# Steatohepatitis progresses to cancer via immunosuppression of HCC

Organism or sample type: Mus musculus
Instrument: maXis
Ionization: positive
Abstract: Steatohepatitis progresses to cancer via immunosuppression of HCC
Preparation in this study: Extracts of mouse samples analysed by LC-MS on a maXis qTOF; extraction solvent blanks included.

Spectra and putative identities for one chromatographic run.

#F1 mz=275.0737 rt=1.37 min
**++++ (70-100%)** 159.0270 [C5H4N4NaO+]
**+++ (30-70%)** 275.0708 [C10H12N4NaO4+ (precursor)]
**++ (10-30%)** 87.0432 [C4H7O2+]	98.0597 [C5H8NO+]	141.1302	152.0829	192.9968	200.9503	201.1192	273.0804
Annotation: Ion C10H12N4NaO4+, likely [M+Na]+ of C10H12N4O4; structure open. Another ion of the same compound would help confirm this.

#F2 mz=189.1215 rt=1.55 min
**++++ (70-100%)** 189.1216 [C8H17N2O3+ (precursor)]
**+++ (30-70%)** 132.0999 [C6H14NO2+ loss of C2H3NO]	143.1158 [C7H15N2O+ loss of CH2O2]
**++ (10-30%)** 171.1104 [C8H15N2O2+ loss of H2O]
**+ (0-10%)** 118.0876	165.0468	166.0617	168.0223	175.1157	184.1039
Annotation: Ion C8H17N2O3+, likely [M+H]+ of C8H16N2O3; structure open. Class: Carboxylic acids and derivatives.
Chance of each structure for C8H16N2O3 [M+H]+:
- Gly-Leu, CC(C)CC(NC(=O)CN)C(=O)O: 0.26
- Gly-Ile, CCC(C)C(NC(=O)CN)C(=O)O: 0.04
- other: 0.70

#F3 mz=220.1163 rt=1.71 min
**++++ (70-100%)** 220.1164 [C9H18NO5+ (precursor)]
**++ (10-30%)** 90.0547 [C3H8NO2+]	202.1049 [C9H16NO4+ loss of H2O]
**+ (0-10%)** 103.0762	116.0340 [C4H6NO3+]	124.0764	142.0850 [C7H12NO2+ loss of C2H6O3]	160.0955 [C7H14NO3+ loss of C2H4O2]	174.1099 [C8H16NO3+ loss of CH2O2]	184.0960 [C9H14NO3+ loss of 2 H2O]
Annotation: pantothenic acid, C9H17NO5, [M+H]+, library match (level 2). SMILES C(CNC(=O)C(O)C(C)(C)CO)C(=O)O. Belongs to Organic oxygen compounds / Organooxygen compounds.

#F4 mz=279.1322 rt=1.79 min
**++++ (70-100%)** 116.0688 [C5H10NO2+]	136.0746 [C8H10NO+]	279.1319 [C14H19N2O4+ (precursor)]
**++ (10-30%)** 120.0786 [C8H10N+]
**+ (0-10%)** 91.0517	114.0534 [C5H8NO2+]	119.0481 [C8H7O+]	137.0770	200.0668	262.1056 [C14H16NO4+ loss of NH3]
Annotation: [M+H]+ of C14H18N2O4. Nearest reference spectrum tyrosyl-proline, C(=O)(O)C1CCCN1C(=O)C(N)Cc1ccc(O)cc1; the fit is partial, so an isomer is as likely. Belongs to Carboxylic acids and derivatives.

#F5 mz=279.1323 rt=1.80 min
**++++ (70-100%)** 279.1317 [C14H19N2O4+ (precursor)]
**+++ (30-70%)** 116.0690 [C5H10NO2+]	136.0736 [C8H10NO+]
**+ (0-10%)** 86.0956 [C5H12N+]	114.0557	117.0763	120.0804 [C8H10N+]	132.0650 [C5H10NO3+]	137.0780	262.1089
Annotation: Tentative: tyrosyl-proline (C14H18N2O4, [M+H]+), NC(Cc1ccc(O)cc1)C(=O)N1CCCC1C(=O)O, or a close isomer. Belongs to Organic acids and derivatives / Carboxylic acids and derivatives.

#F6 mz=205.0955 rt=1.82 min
**++++ (70-100%)** 188.0686 [C11H10NO2+ loss of NH3]
**+++ (30-70%)** 205.0949 [C11H13N2O2+ (precursor)]
**++ (10-30%)** 146.0587 [C9H8NO+ loss of C2H5NO]	189.0722
**+ (0-10%)** 118.0633 [C8H8N+ loss of C3H5NO2]	132.0792 [C9H10N+ loss of C2H3NO2]	143.0707	144.0786 [C10H10N+ loss of CH3NO2]	159.0901 [C10H11N2+ loss of CH2O2]	170.0587 [C11H8NO+ loss of H2O + NH3]
Annotation: [M+H]+, C11H12N2O2, NC(Cc1c[nH]c2ccccc12)C(=O)O, Tryptophan [level 2] Could also be O=C(O)CNCc1c[nH]c2ccccc12. Class: Indoles and derivatives.

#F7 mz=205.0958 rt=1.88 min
**++++ (70-100%)** 188.0682 [C11H10NO2+ loss of NH3]
**+++ (30-70%)** 146.0582 [C9H8NO+ loss of C2H5NO]	205.0945
**+ (0-10%)** 118.0615	120.0809	132.0807 [C9H10N+ loss of C2H3NO2]	144.0805 [C10H10N+ loss of CH3NO2]	159.0905 [C10H11N2+ loss of CH2O2]	160.0840	189.0736
Annotation: [M+H]+ of C11H12N2O2. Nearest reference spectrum Tryptophan, NC(Cc1c[nH]c2ccccc12)C(=O)O; the fit is partial, so an isomer is as likely. The spectrum does not separate it from O=C(O)CNCc1c[nH]c2ccccc12. (Organoheterocyclic compounds > Indoles and derivatives)

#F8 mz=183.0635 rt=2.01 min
**++++ (70-100%)** 165.0529 [C9H9O3+ loss of H2O]
**+++ (30-70%)** 137.0580 [C8H9O2+ loss of CH2O2]	159.9674
**++ (10-30%)** 123.0431 [C7H7O2+ loss of C2H4O2]	141.9561	166.0561	183.0611
**+ (0-10%)** 97.9679	131.9722	138.0622
Annotation: Ion formula C9H11O4+; adduct and structure open. Class: Phenylpropanoic acids.
Chance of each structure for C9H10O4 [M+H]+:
- 3,5-Dihydroxyphenylpropionoic acid, O=C(O)CCc1cc(O)cc(O)c1: 0.39
- Dihydrocaffeic acid, O=C(O)CCc1ccc(O)c(O)c1: 0.13
- other: 0.48

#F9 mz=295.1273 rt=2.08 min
**++++ (70-100%)** 295.1279 [C14H19N2O5+ (precursor)]
**+++ (30-70%)** 120.0795 [C8H10N+]	136.0730	166.0843 [C9H12NO2+]
**++ (10-30%)** 84.0420	131.0468 [C9H7O+]	149.0630	167.0926
**+ (0-10%)** 186.0875	293.1273
Annotation: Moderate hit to Glutamylphenylalanine, NC(CCC(=O)NC(Cc1ccccc1)C(=O)O)C(=O)O; C14H18N2O5 as [M+H]+. The formula is firmer than the structure.

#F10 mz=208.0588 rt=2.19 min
**++++ (70-100%)** 162.0524 [C9H8NO2+ loss of CH2O2]
**+++ (30-70%)** 190.0490 [C10H8NO3+ loss of H2O]	208.0587 [C10H10NO4+ (precursor)]
**+ (0-10%)** 134.0587	143.9961	144.0443	161.9949	163.0596	179.1273	191.0465
Annotation: Ion C10H10NO4+, likely [M+H]+ of C10H9NO4; structure open.
Chance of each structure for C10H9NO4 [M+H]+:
- 2-(6-hydroxy-2-oxo-1,3-dihydroindol-3-yl)acetic acid, O=C(O)CC1C(=O)Nc2cc(O)ccc21: 0.08
- 2-(7-hydroxy-2-oxo-1,3-dihydroindol-3-yl)acetic acid, O=C(O)CC1C(=O)Nc2c(O)cccc21: 0.07
- 2-(5-hydroxy-2-oxo-1,3-dihydroindol-3-yl)acetic acid, O=C(O)CC1C(=O)Nc2ccc(O)cc21 (in silico): 0.05
- other: 0.80

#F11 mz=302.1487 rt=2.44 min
**++++ (70-100%)** 159.0913 [C10H11N2+]
**+++ (30-70%)** 285.1201 [C16H17N2O3+ loss of NH3]	300.1945	302.1491 [C16H20N3O3+ (precursor)]
**++ (10-30%)** 114.0537 [C5H8NO2+]	132.0763 [C4H10N3O2+]	144.0776	160.0901	170.0598 [C11H8NO+]	193.1378
Annotation: [M+H]+ of C16H19N3O3: trp-pro, NC(Cc1c[nH]c2ccccc12)C(=O)N1CCCC1C(=O)O, or an isomer much like it. Class: Carboxylic acids and derivatives.
Chance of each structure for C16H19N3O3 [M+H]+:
- trp-pro, NC(Cc1c[nH]c2ccccc12)C(=O)N1CCCC1C(=O)O: 0.95
- other: 0.05

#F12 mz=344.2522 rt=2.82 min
**++++ (70-100%)** 86.0957 [C5H12N+]	213.1572 [C11H21N2O2+]
**+++ (30-70%)** 185.1619 [C10H21N2O+]	344.2525 [C17H34N3O4+ (precursor)]
**++ (10-30%)** 132.1031	214.1619	231.1664 [C11H23N2O3+]
**+ (0-10%)** 120.0841	232.1775 [C14H22N3+]	342.1718
Annotation: Ion C17H34N3O4+, likely [M+H]+ of C17H33N3O4; structure open. Class: Polypeptides.

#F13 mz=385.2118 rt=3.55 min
**++++ (70-100%)** 220.1322 [C13H18NO2+]	385.2122 [C22H29N2O4+ (precursor)]
**+++ (30-70%)** 237.1569 [C13H21N2O2+]
**++ (10-30%)** 121.0641 [C8H9O+]	149.0574 [C9H9O2+]
**+ (0-10%)** 219.1477 [C13H19N2O+]	221.1413	238.1558 [C17H20N+]	239.1599	383.1974
Annotation: Ion formula C22H29N2O4+; adduct and structure open.

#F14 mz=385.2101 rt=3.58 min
**++++ (70-100%)** 385.2099 [C22H29N2O4+ (precursor)]
**+++ (30-70%)** 220.1306 [C13H18NO2+]	237.1570 [C13H21N2O2+]
**++ (10-30%)** 149.0577 [C9H9O2+]
**+ (0-10%)** 121.0631 [C8H9O+]	150.0603	219.1490	221.1337	238.1608	367.1904
Annotation: Ion formula C22H29N2O4+; adduct and structure open.

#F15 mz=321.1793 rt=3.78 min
**++++ (70-100%)** 321.1773 [C17H25N2O4+ (precursor)]
**+++ (30-70%)** 150.0880	168.0998 [C9H14NO2+]	303.1685 [C17H23N2O3+ loss of H2O]
**++ (10-30%)** 126.0895 [C7H12NO+]	136.0742 [C8H10NO+]	178.0843 [C10H12NO2+]	196.0936 [C10H14NO3+]	293.1845 [C16H25N2O3+ loss of CO]	304.1700
Annotation: Ion C17H25N2O4+, likely [M+H]+ of C17H24N2O4; structure open.

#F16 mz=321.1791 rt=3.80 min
**++++ (70-100%)** 321.1792 [C17H25N2O4+ (precursor)]
**+++ (30-70%)** 168.1001 [C9H14NO2+]	303.1704 [C17H23N2O3+ loss of H2O]
**++ (10-30%)** 126.0883	136.0726	150.0886 [C9H12NO+]	178.0829	196.0959 [C10H14NO3+]	275.1740 [C16H23N2O2+ loss of CH2O2]	293.1830 [C16H25N2O3+ loss of CO]
Annotation: Ion C17H25N2O4+, likely [M+H]+ of C17H24N2O4; structure open.

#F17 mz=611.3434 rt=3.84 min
**++++ (70-100%)** 468.2506 [C31H34NO3+]	611.3434
**+++ (30-70%)** 593.3312 [C33H45N4O6+ loss of H2O]
**++ (10-30%)** 301.1543	343.1642	344.1711 [C22H22N3O+]	469.2480 [C30H33N2O3+]	594.3382
**+ (0-10%)** 329.1476 [C18H21N2O4+]	486.2578
Annotation: Ion C33H47N4O7+, likely [M+H]+ of C33H46N4O7; structure open. Class: Tetrapyrroles and derivatives.
Chance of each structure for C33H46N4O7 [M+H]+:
- CCC1C(C=C2NC(Cc3[nH]c(CC4NC(=O)C(C(C)O)=C4C)c(C)c3CCC(=O)O)=C(CCC(=O)O)C2C)NC(=O)C1C: 0.06
- CC=C1C(O)NC(Cc2[nH]c(C=c3[nH]c(=C(O)C4NC(=O)C(C)C4CC)c(C)c3CCC(=O)O)c(CCC(=O)O)c2C)C1C: 0.06
- other: 0.88

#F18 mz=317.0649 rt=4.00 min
**++++ (70-100%)** 317.0637 [C16H13O7+ (precursor)]
**+++ (30-70%)** 302.0399
**++ (10-30%)** 274.0488
**+ (0-10%)** 209.2545	263.0179 [C12H7O7+ loss of C4H6]	273.0363 [C14H9O6+ loss of C2H4O]	275.0450	284.1222	303.0428	315.0912
Annotation: Ion formula C16H13O7+; adduct and structure open. Class: Flavonoids.

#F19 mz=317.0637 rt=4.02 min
**++++ (70-100%)** 317.0641 [C16H13O7+ (precursor)]
**+++ (30-70%)** 302.0383
**++ (10-30%)** 274.0452
**+ (0-10%)** 155.1191	203.0317 [C11H7O4+]	270.0717	273.0345 [C14H9O6+ loss of C2H4O]	292.0502	303.0392	315.0820
Annotation: Ion formula C16H13O7+; adduct and structure open. Class: Flavonoids.

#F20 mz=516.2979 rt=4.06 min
**++++ (70-100%)** 480.2759 [C26H42NO5S+ loss of 2 H2O]
**+++ (30-70%)** 126.0213 [C2H8NO3S+]
**++ (10-30%)** 337.2540	355.2587 [C24H35O2+]	462.2644 [C26H40NO4S+ loss of 3 H2O]	481.2795	498.2879 [C26H44NO6S+ loss of H2O]
**+ (0-10%)** 159.1144	199.1451	463.2623
Annotation: Formula C26H45NO7S, ion [M+H]+. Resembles taurohyocholic acid (CC(CCC(=O)NCCS(=O)(=O)O)C1CCC2C3C(O)C(O)C4CC(O)CCC4(C)C3CCC12C) but not peak for peak; possibly an isomer. Alternative with the same formula: Taurocholic acid (CC(CCC(=O)NCCS(=O)(=O)O)C1CCC2C3C(O)CC4CC(O)CCC4(C)C3CC(O)C12C).

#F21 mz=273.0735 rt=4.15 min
**++++ (70-100%)** 273.0731 [C15H13O5+ (precursor)]
**++ (10-30%)** 123.0429 [C7H7O2+]
**+ (0-10%)** 107.0480 [C7H7O+]	151.0373 [C8H7O3+]	153.0165 [C7H5O4+]	179.0325 [C9H7O4+ loss of C6H6O]	180.0352	225.0524 [C14H9O3+ loss of CH4O2]	227.0662 [C14H11O3+ loss of CH2O2]	255.0631 [C15H11O4+ loss of H2O]
Annotation: Ion formula C15H13O5+; adduct and structure open. Class: Isoflavonoids.

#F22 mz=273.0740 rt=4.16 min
**++++ (70-100%)** 273.0737 [C15H13O5+ (precursor)]
**++ (10-30%)** 123.0417 [C7H7O2+]
**+ (0-10%)** 107.0470 [C7H7O+]	124.0475	151.0378 [C8H7O3+]	153.0168 [C7H5O4+]	179.0325 [C9H7O4+ loss of C6H6O]	227.0688 [C14H11O3+ loss of CH2O2]	228.0705	255.0655
Annotation: Ion C15H13O5+, likely [M+H]+ of C15H12O5; structure open.
Chance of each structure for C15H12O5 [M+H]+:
- BIDD:ER0071, O=C1c2c(O)cc(O)cc2OCC1c1ccc(O)cc1: 0.52
- 6-Hydroxydihydrodaidzein, O=C1c2cc(O)c(O)cc2OCC1c1ccc(O)cc1: 0.18
- 8-Hydroxydihydrodaidzein, O=C1c2ccc(O)c(O)c2OCC1c1ccc(O)cc1: 0.05
- 7,8-dihydroxy-3-(4-hydroxyphenyl)-3,4-dihydrochromen-2-one, O=C1Oc2c(ccc(O)c2O)CC1c1ccc(O)cc1: 0.04
- other: 0.21

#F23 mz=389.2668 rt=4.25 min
**++++ (70-100%)** 371.2577 [C24H35O3+ loss of H2O]
**+++ (30-70%)** 353.2446 [C24H33O2+ loss of 2 H2O]	387.2572	389.2643 [C24H37O4+ (precursor)]
**++ (10-30%)** 95.0851 [C7H11+]	145.0969	335.2402	341.1339	355.2568	372.2631
Annotation: Ion formula C24H37O4+; adduct and structure open. Class: Steroids and steroid derivatives.
Chance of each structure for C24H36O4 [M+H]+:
- 3,12-Diketocholanic acid, CC(CCC(=O)O)C1CCC2C3CCC4CC(=O)CCC4(C)C3CC(=O)C12C: 0.21
- 3beta-Hydroxy-11-oxo-5beta-chol-8-en-24-oic Acid, CC(CCC(=O)O)C1CCC2C3=C(C(=O)CC21C)C1(C)CCC(O)CC1CC3: 0.07
- 3alpha-Hydroxy-15-oxo-5beta-chol-8-en-24-oic Acid, CC(CCC(=O)O)C1CC(=O)C2C3=C(CCC21C)C1(C)CCC(O)CC1CC3: 0.04
- other: 0.68

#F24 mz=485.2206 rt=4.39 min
**++++ (70-100%)** 369.2394 [C21H37O3S+]
**+++ (30-70%)** 351.2292 [C21H35O2S+]	387.2511 [C24H35O4+ loss of H2O4S]
**++ (10-30%)** 209.1308 [C16H17+]	227.1413 [C16H19O+]	311.2000	333.2187 [C21H33OS+]	370.2495	485.2196 [C24H37O8S+ (precursor)]
**+ (0-10%)** 183.1120
Annotation: Ion formula C24H37O8S+; adduct and structure open. Class: Steroids and steroid derivatives.

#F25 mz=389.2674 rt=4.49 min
**++++ (70-100%)** 371.2556 [C24H35O3+ loss of H2O]
**+++ (30-70%)** 353.2461 [C24H33O2+ loss of 2 H2O]	389.2637 [C24H37O4+ (precursor)]
**++ (10-30%)** 125.0816	197.1305 [C15H17+]	259.1544	330.0406	343.2524	373.2528	387.7169
Annotation: Ion formula C24H37O4+; adduct and structure open. Class: Steroids and steroid derivatives.
Chance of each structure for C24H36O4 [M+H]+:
- 3,12-Diketocholanic acid, CC(CCC(=O)O)C1CCC2C3CCC4CC(=O)CCC4(C)C3CC(=O)C12C: 0.19
- 3beta-Hydroxy-11-oxo-5beta-chol-8-en-24-oic Acid, CC(CCC(=O)O)C1CCC2C3=C(C(=O)CC21C)C1(C)CCC(O)CC1CC3: 0.05
- 3alpha-Hydroxy-15-oxo-5beta-chol-8-en-24-oic Acid, CC(CCC(=O)O)C1CC(=O)C2C3=C(CCC21C)C1(C)CCC(O)CC1CC3: 0.05
- 7alpha-hydroxy-3-oxochol-4-en-24-oate, CC(CCC(=O)O)C1CCC2C3C(O)CC4=CC(=O)CCC4(C)C3CCC12C: 0.05
- other: 0.66

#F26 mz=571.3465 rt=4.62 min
**++++ (70-100%)** 355.2602	373.2726 [C24H37O3+]
**+++ (30-70%)** 391.2821 [C24H39O4+]
**++ (10-30%)** 337.2469	356.2649	374.2737	392.2871
**+ (0-10%)** 135.1161 [C10H15+]	159.1141 [C12H15+]	213.1655
Annotation: Ion C30H51O10+, likely [M+H]+ of C30H50O10; structure open. Class: Steroids and steroid derivatives.
Chance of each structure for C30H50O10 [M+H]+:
- CC(CCC(=O)O)C1CCC2C3C(O)C(OC4OC(CO)C(O)C(O)C4O)C4CC(O)CCC4(C)C3CCC12C (in silico): 0.09
- CC(CCC(=O)O)C1CCC2C3C(O)C(O)C4CC(OC5OC(CO)C(O)C(O)C5O)CCC4(C)C3CCC12C: 0.06
- other: 0.85

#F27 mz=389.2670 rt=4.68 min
**++++ (70-100%)** 371.2578 [C24H35O3+ loss of H2O]
**+++ (30-70%)** 353.2448 [C24H33O2+ loss of 2 H2O]
**++ (10-30%)** 372.2598
**+ (0-10%)** 135.1141	145.0999 [C11H13+]	199.1459 [C15H19+]	237.1613	245.1514 [C16H21O2+]	335.2352 [C24H31O+ loss of 3 H2O]	373.2563
Annotation: Ion formula C24H37O4+; adduct and structure open. Class: Steroids and steroid derivatives.

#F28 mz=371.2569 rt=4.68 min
**++++ (70-100%)** 371.2563 [C24H35O3+ (precursor)]
**+++ (30-70%)** 353.2440 [C24H33O2+ loss of H2O]
**++ (10-30%)** 159.1184	369.2192
**+ (0-10%)** 133.1020	143.0798	157.0998 [C12H13+]	199.1461 [C15H19+]	225.1639 [C17H21+]	259.1721
Annotation: Ion formula C24H35O3+; adduct and structure open. May be an in-source fragment.

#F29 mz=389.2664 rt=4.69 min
**++++ (70-100%)** 371.2558 [C24H35O3+ loss of H2O]
**+++ (30-70%)** 353.2467 [C24H33O2+ loss of 2 H2O]
**++ (10-30%)** 335.2372 [C24H31O+ loss of 3 H2O]	355.2594	372.2618
**+ (0-10%)** 245.1501 [C16H21O2+]	319.2407	337.2491	354.2490	373.2637
Annotation: Ion formula C24H37O4+; adduct and structure open. Class: Steroids and steroid derivatives.

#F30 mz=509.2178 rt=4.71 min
**++++ (70-100%)** 411.2496 [C24H36NaO4+ loss of H2O4S]
**+++ (30-70%)** 429.2556 [C24H38NaO5+ loss of SO3]
**++ (10-30%)** 412.2535	430.2631
**+ (0-10%)** 206.1214	413.2533	414.2604	457.7167	465.2542	507.2919
Annotation: Ion C24H38NaO8S+, likely [M+Na]+ of C24H38O8S; structure open. Class: Steroids and steroid derivatives.
Chance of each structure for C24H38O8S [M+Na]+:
- CC(CCC(=O)O)C1CCC2C3C(O)CC4CC(OS(=O)(=O)O)CCC4(C)C3CC(=O)C12C (in silico): 0.13
- CC(CCC(=O)O)C1CCC2C3C(OS(=O)(=O)O)CC4CC(=O)CCC4(C)C3CC(O)C12C: 0.13
- CC(CCC(=O)O)C1CCC2C3C(=O)CC4CC(O)CCC4(C)C3CC(OS(=O)(=O)O)C12C (in silico): 0.03
- other: 0.71

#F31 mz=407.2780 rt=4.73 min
**++++ (70-100%)** 371.2582 [C24H35O3+ loss of 2 H2O]	389.2668 [C24H37O4+ loss of H2O]	407.2774 [C24H39O5+ (precursor)]
**+++ (30-70%)** 353.2437 [C24H33O2+ loss of 3 H2O]
**++ (10-30%)** 213.1594	325.2506 [C23H33O+ loss of CH6O4]	326.2534	354.2442	372.2588	390.2670
Annotation: Ion formula C24H39O5+; adduct and structure open. Class: Steroids and steroid derivatives.

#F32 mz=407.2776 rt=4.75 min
**++++ (70-100%)** 371.2554 [C24H35O3+ loss of 2 H2O]	389.2660 [C24H37O4+ loss of H2O]	407.2766 [C24H39O5+ (precursor)]
**+++ (30-70%)** 325.2499 [C23H33O+ loss of CH6O4]	353.2469 [C24H33O2+ loss of 3 H2O]	372.2593	390.2687
**++ (10-30%)** 145.1004 [C11H13+]	213.1616 [C16H21+]	307.2363
Annotation: Ion formula C24H39O5+; adduct and structure open.

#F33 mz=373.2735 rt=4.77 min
**++++ (70-100%)** 355.2617 [C24H35O2+ loss of H2O]
**+++ (30-70%)** 373.2724 [C24H37O3+ (precursor)]
**++ (10-30%)** 159.1146 [C12H15+]	171.1158 [C13H15+]	211.1448 [C16H19+]	213.1652	353.2447	356.2625	371.2541
**+ (0-10%)** 133.0995 [C10H13+]
Annotation: Ion formula C24H37O3+; adduct and structure open.

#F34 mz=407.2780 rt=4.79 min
**++++ (70-100%)** 389.2668 [C24H37O4+ loss of H2O]
**+++ (30-70%)** 353.2461 [C24H33O2+ loss of 3 H2O]	371.2573 [C24H35O3+ loss of 2 H2O]	407.2751 [C24H39O5+ (precursor)]
**++ (10-30%)** 147.1143 [C11H15+]	335.2377	354.2520	372.2571	373.2643	387.2580
Annotation: Ion C24H39O5+, likely [M+H]+ of C24H38O5; structure open. Class: Steroids and steroid derivatives.
Chance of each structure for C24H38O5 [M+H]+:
- 7-Ketodeoxycholic acid, CC(CCC(=O)O)C1CCC2C3C(=O)CC4CC(O)CCC4(C)C3CC(O)C12C: 0.18
- 6alpha,7alpha-Dihydroxy-3-oxo-5beta-cholan-24-oic Acid, CC(CCC(=O)O)C1CCC2C3C(O)C(O)C4CC(=O)CCC4(C)C3CCC12C: 0.11
- 3alpha,12beta-Dihydroxy-11-oxo-5beta-cholan-24-oic Acid, CC(CCC(=O)O)C1CCC2C3CCC4CC(O)CCC4(C)C3C(=O)C(O)C12C: 0.07
- CC(CCC(=O)O)C1CCC2C3C(O)CC4CC(O)CCC4(C)C3C(=O)CC12C: 0.06
- 2beta,3beta-Dihydroxy-6-oxo-5alpha-cholan-24-oic Acid, CC(CCC(=O)O)C1CCC2C3CC(=O)C4CC(O)C(O)CC4(C)C3CCC12C: 0.05
- other: 0.53

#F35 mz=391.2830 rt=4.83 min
**++++ (70-100%)** 355.2607 [C24H35O2+ loss of 2 H2O]
**+++ (30-70%)** 373.2732 [C24H37O3+ loss of H2O]
**++ (10-30%)** 356.2651	389.2670	391.2808 [C24H39O4+ (precursor)]
**+ (0-10%)** 135.1160 [C10H15+]	145.1029	255.2122	337.2505 [C24H33O+ loss of 3 H2O]	374.2679
Annotation: Ion formula C24H39O4+; adduct and structure open. Class: Steroids and steroid derivatives.

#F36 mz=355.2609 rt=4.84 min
**++++ (70-100%)** 355.2610 [C24H35O2+ (precursor)]
**++ (10-30%)** 213.1618 [C16H21+]
**+ (0-10%)** 119.0838 [C9H11+]	131.0841 [C10H11+]	133.0995 [C10H13+]	145.1003 [C11H13+]	159.1137	185.1293 [C14H17+]	199.1469 [C15H19+]	337.2481 [C24H33O+ loss of H2O]
Annotation: Ion formula C24H35O2+; adduct and structure open. May be an in-source fragment.

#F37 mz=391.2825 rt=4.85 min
**++++ (70-100%)** 355.2610 [C24H35O2+ loss of 2 H2O]	373.2725 [C24H37O3+ loss of H2O]
**++ (10-30%)** 133.0987 [C10H13+]	135.1163 [C10H15+]	147.1157 [C11H15+]	161.1299 [C12H17+]	213.1623 [C16H21+]	356.2636	374.2746	391.2825 [C24H39O4+ (precursor)]
Annotation: Ion formula C24H39O4+; adduct and structure open. Class: Steroids and steroid derivatives.

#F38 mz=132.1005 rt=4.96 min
**++++ (70-100%)** 86.0966 [C5H12N+ loss of CH2O2]	132.1010 [C6H14NO2+ (precursor)]
**+ (0-10%)** 84.0131	87.0982	113.9479	119.0263	126.9921
Annotation: Ion C6H14NO2+, likely [M+H]+ of C6H13NO2; structure open. Class: Carboxylic acids and derivatives.
Chance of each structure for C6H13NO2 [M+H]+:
- Leucine, CC(C)CC(N)C(=O)O: 0.35
- other: 0.65
